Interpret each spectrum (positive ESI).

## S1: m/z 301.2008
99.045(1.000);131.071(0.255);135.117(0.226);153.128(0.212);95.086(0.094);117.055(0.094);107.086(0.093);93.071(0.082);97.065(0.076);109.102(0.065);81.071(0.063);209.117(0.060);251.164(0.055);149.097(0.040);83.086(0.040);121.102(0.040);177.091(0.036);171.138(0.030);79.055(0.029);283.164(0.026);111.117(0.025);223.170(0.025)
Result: Likely formula C16H28O5 ([M+H]+, ion C16H29O5+). Retention 9.6 min.
Peak assignments: 81.071: C6H9+; 83.086: C6H11+; 93.071: C7H9+; 95.086: C7H11+; 97.065: C6H9O+; 99.045: C5H7O2+; 107.086: C8H11+ (C8H18O5 lost); 109.102: C8H13+ (C8H16O5 lost); 117.055: C5H9O3+ (C11H20O2 lost); 131.071: C6H11O3+ (C10H18O2 lost); 135.117: C10H15+ (C6H14O5 lost); 149.097: C10H13O+ (C6H16O4 lost); 153.128: C10H17O+ (C6H12O4 lost); 251.164: C15H23O3+ (CH6O2 lost)

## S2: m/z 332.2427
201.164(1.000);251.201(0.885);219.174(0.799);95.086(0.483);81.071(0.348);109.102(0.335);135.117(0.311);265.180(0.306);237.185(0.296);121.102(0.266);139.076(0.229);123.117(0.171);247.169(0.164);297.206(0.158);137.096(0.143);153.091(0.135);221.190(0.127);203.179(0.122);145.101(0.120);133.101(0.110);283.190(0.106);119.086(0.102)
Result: Composition C17H34NO5+; not identified further. Retention 9.4 min.
Peak assignments: 81.071: C6H9+; 95.086: C7H11+; 109.102: C8H13+; 119.086: C9H11+; 121.102: C9H13+; 123.117: C9H15+; 133.101: C10H13+ (C7H21NO5 lost); 135.117: C10H15+ (C7H19NO5 lost); 137.096: C9H13O+ (C8H21NO4 lost); 139.076: C8H11O2+ (C9H23NO3 lost); 145.101: C11H13+ (C6H21NO5 lost); 153.091: C9H13O2+ (C8H21NO3 lost); 201.164: C15H21+ (C2H13NO5 lost); 203.179: C15H23+ (C2H11NO5 lost); 219.174: C15H23O+ (C2H11NO4 lost); 221.190: C15H25O+ (C2H9NO4 lost); 237.185: C15H25O2+ (C2H9NO3 lost); 247.169: C16H23O2+ (CH11NO3 lost); 251.201: C16H27O2+ (CH7NO3 lost); 265.180: C16H25O3+ (CH9NO2 lost); 297.206: C17H29O4+ (H2O + NH3 lost)

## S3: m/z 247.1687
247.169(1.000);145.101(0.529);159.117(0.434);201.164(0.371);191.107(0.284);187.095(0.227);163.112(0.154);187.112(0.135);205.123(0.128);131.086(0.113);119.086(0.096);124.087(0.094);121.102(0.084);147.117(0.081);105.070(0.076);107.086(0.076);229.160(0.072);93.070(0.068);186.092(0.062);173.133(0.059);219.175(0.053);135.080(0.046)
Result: Composition C16H23O2+; not identified further. Possibly an in-source product of S2. Retention 9.5 min.
Peak assignments: 93.070: C7H9+ (C9H14O2 lost); 105.070: C8H9+ (C8H14O2 lost); 107.086: C8H11+ (C8H12O2 lost); 119.086: C9H11+ (C7H12O2 lost); 121.102: C9H13+ (C7H10O2 lost); 131.086: C10H11+ (C6H12O2 lost); 135.080: C9H11O+ (C7H12O lost); 145.101: C11H13+ (C5H10O2 lost); 147.117: C11H15+ (C5H8O2 lost); 159.117: C12H15+ (C4H8O2 lost); 163.112: C11H15O+ (C5H8O lost); 173.133: C13H17+ (C3H6O2 lost); 187.112: C13H15O+ (C3H8O lost); 191.107: C12H15O2+ (C4H8 lost); 201.164: C15H21+ (CH2O2 lost); 205.123: C13H17O2+ (C3H6 lost); 219.175: C15H23O+ (CO lost); 229.160: C16H21O+ (H2O lost); 247.169: precursor

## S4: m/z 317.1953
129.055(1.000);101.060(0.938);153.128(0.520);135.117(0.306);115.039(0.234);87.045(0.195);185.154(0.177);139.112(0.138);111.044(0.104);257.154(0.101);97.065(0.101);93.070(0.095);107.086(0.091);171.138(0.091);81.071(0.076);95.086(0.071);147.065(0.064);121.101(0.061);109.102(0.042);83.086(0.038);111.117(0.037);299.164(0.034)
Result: Likely formula C16H28O6 ([M+H]+, ion C16H29O6+). Retention 9.4 min.
Peak assignments: 81.071: C6H9+; 87.045: C4H7O2+; 93.070: C7H9+; 95.086: C7H11+; 97.065: C6H9O+; 101.060: C5H9O2+; 107.086: C8H11+; 109.102: C8H13+; 111.044: C6H7O2+; 115.039: C5H7O3+; 121.101: C9H13+ (C7H16O6 lost); 129.055: C6H9O3+ (C10H20O3 lost); 135.117: C10H15+ (C6H14O6 lost); 139.112: C9H15O+ (C7H14O5 lost); 147.065: C6H11O4+ (C10H18O2 lost); 153.128: C10H17O+ (C6H12O5 lost); 171.138: C10H19O2+ (C6H10O4 lost); 185.154: C11H21O2+ (C5H8O4 lost)

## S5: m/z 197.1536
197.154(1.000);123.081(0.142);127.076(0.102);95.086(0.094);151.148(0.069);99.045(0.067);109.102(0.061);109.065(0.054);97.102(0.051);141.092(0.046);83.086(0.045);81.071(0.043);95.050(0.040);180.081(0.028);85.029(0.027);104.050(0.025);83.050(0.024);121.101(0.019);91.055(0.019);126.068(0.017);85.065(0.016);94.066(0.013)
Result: Composition C12H21O2+; not identified further. Retention 9.6 min.
Peak assignments: 81.071: C6H9+ (C6H12O2 lost); 83.050: C5H7O+ (C7H14O lost); 83.086: C6H11+ (C6H10O2 lost); 85.029: C4H5O2+ (C8H16 lost); 85.065: C5H9O+ (C7H12O lost); 91.055: C7H7+ (C5H14O2 lost); 95.050: C6H7O+ (C6H14O lost); 95.086: C7H11+ (C5H10O2 lost); 97.102: C7H13+ (C5H8O2 lost); 99.045: C5H7O2+ (C7H14 lost); 109.065: C7H9O+ (C5H12O lost); 109.102: C8H13+ (C4H8O2 lost); 121.101: C9H13+ (C3H8O2 lost); 123.081: C8H11O+ (C4H10O lost); 127.076: C7H11O2+ (C5H10 lost); 141.092: C8H13O2+ (C4H8 lost); 151.148: C11H19+ (CH2O2 lost); 197.154: precursor

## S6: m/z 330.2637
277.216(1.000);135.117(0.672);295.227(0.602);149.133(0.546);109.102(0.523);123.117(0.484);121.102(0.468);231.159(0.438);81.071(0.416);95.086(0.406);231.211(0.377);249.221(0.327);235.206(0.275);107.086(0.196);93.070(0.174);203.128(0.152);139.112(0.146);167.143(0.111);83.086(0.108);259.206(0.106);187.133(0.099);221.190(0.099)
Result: Composition C18H36NO4+; not identified further. Retention 9.6 min.
Peak assignments: 81.071: C6H9+; 83.086: C6H11+; 93.070: C7H9+; 95.086: C7H11+; 107.086: C8H11+; 109.102: C8H13+; 121.102: C9H13+; 123.117: C9H15+; 135.117: C10H15+ (C8H21NO4 lost); 139.112: C9H15O+ (C9H21NO3 lost); 149.133: C11H17+ (C7H19NO4 lost); 167.143: C11H19O+ (C7H17NO3 lost); 187.133: C10H19O3+ (C8H17NO lost); 203.128: C10H19O4+ (C8H17N lost); 221.190: C15H25O+ (C3H11NO3 lost); 231.159: C12H23O4+ (C6H13N lost); 231.211: C17H27+ (CH9NO4 lost); 235.206: C16H27O+ (C2H9NO3 lost); 249.221: C17H29O+ (CH7NO3 lost); 259.206: C18H27O+ (H9NO3 lost); 277.216: C18H29O2+ (2 H2O + NH3 lost); 295.227: C18H31O3+ (H2O + NH3 lost)

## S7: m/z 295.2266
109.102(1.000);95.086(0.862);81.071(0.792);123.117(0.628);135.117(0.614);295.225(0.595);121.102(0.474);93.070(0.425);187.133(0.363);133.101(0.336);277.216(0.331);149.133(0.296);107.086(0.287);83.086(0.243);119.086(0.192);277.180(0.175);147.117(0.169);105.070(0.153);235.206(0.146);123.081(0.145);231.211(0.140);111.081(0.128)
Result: C18H30O3, [M+H]+: FA 18:3;O or an isomer (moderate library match). Only the carbons, unsaturation and extra oxygens of the chain are known. Class: fatty acid. Retention 9.5 min.
Peak assignments: 81.071: C6H9+; 83.086: C6H11+; 93.070: C7H9+; 95.086: C7H11+; 105.070: C8H9+ (C10H22O3 lost); 107.086: C8H11+ (C10H20O3 lost); 109.102: C8H13+ (C10H18O3 lost); 111.081: C7H11O+ (C11H20O2 lost); 119.086: C9H11+ (C9H20O3 lost); 121.102: C9H13+ (C9H18O3 lost); 123.081: C8H11O+ (C10H20O2 lost); 123.117: C9H15+ (C9H16O3 lost); 133.101: C10H13+ (C8H18O3 lost); 135.117: C10H15+ (C8H16O3 lost); 147.117: C11H15+ (C7H16O3 lost); 149.133: C11H17+ (C7H14O3 lost); 231.211: C17H27+ (CH2O2 + H2O lost); 277.216: C18H29O2+ (H2O lost); 295.225: precursor

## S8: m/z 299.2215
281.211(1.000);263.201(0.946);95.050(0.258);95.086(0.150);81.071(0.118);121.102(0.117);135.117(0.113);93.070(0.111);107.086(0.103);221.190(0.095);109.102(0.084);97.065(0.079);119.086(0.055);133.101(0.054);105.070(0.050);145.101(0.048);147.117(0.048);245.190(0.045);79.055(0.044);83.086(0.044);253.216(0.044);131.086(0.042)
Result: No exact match. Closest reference: FA 18:2;O3 ([M+H-H2O]+ 311.2217), shifted by -12.0000 (-C). That gives C17H31O4+. The formula is firmer than the structure. Retention 9.6 min.
Peak assignments: 79.055: C6H7+; 81.071: C6H9+; 83.086: C6H11+; 93.070: C7H9+; 95.050: C6H7O+; 95.086: C7H11+; 97.065: C6H9O+; 105.070: C8H9+ (C9H22O4 lost); 107.086: C8H11+ (C9H20O4 lost); 109.102: C8H13+ (C9H18O4 lost); 119.086: C9H11+ (C8H20O4 lost); 121.102: C9H13+ (C8H18O4 lost); 131.086: C10H11+ (C7H20O4 lost); 133.101: C10H13+ (C7H18O4 lost); 135.117: C10H15+ (C7H16O4 lost); 145.101: C11H13+ (C6H18O4 lost); 147.117: C11H15+ (C6H16O4 lost); 245.190: C17H25O+ (3 H2O lost); 263.201: C17H27O2+ (2 H2O lost); 281.211: C17H29O3+ (H2O lost)

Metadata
Source given for the study: environmental samples
Mass spectrometer: Q Exactive
Run details: setting: surface seawater, pier; method: acidic mobile phase; material: seawater dissolved organic matter
Dataset: 2D-DOM I
